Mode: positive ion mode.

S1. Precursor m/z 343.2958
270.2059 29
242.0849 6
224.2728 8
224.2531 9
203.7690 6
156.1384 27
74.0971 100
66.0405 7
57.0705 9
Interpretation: Composition C19H39N2O3+; not identified further. (p = 0.99). Retention time: 223 s.
Fragment ions: 57.0705 = C4H9+; 74.0971 = C4H12N+; 156.1384 = C9H18NO+

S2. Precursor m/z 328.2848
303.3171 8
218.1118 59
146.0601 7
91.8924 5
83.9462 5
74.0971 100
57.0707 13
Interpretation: Composition C19H38NO3+; not identified further. (p = 0.98). Retention time: 242 s.
Fragment ions: 57.0707 = C4H9+; 74.0971 = C4H12N+

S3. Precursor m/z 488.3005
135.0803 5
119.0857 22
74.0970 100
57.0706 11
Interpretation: Precursor ion composition C28H42NO6+; no structure assigned. Retention time: 307 s.
Fragment ions: 57.0706 = C4H9+; 74.0970 = C4H12N+; 119.0857 = C9H11+; 135.0803 = C9H11O+

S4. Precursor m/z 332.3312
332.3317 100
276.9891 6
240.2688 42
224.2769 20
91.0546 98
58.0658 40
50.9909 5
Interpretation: Composition C23H42N+; not identified further. (p = 1.00). Retention time: 325 s.
Fragment ions: 58.0658 = C3H8N+; 91.0546 = C7H7+; 240.2688 = C16H34N+ loss of C7H8; 332.3317 = C23H42N+ (precursor)

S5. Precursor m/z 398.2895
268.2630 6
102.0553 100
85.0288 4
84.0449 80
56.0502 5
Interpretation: Composition C22H40NO5+; not identified further. Class: Carboxylic acids and derivatives. (p = 0.99). Retention time: 338 s.
Fragment ions: 56.0502 = C3H6N+; 84.0449 = C4H6NO+; 85.0288 = C4H5O2+; 102.0553 = C4H8NO2+

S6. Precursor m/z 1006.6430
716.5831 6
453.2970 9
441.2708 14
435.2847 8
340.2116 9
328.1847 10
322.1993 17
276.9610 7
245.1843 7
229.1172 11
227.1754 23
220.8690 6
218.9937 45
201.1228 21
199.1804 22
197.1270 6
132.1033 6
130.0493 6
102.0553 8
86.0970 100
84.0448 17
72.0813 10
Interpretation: Likely formula C51H87N7O13 ([M+H]+, ion C51H88N7O13+). Class: Peptidomimetics. (p = 0.93). Retention time: 362 s.
Fragment ions: 72.0813 = C4H10N+; 84.0448 = C4H6NO+; 86.0970 = C5H12N+; 102.0553 = C4H8NO2+; 130.0493 = C5H8NO3+; 199.1804 = C11H23N2O+; 227.1754 = C12H23N2O2+; 229.1172 = C8H15N5O3+•; 322.1993 = C14H24N7O2+; 340.2116 = C18H30NO5+

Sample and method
The study covers: Botrytis cinerea, Bacillus subtilis
Instrument: Q Exactive HF
Method: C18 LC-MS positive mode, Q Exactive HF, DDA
Dataset: Botrytis-Bacillus - Interaction
Repository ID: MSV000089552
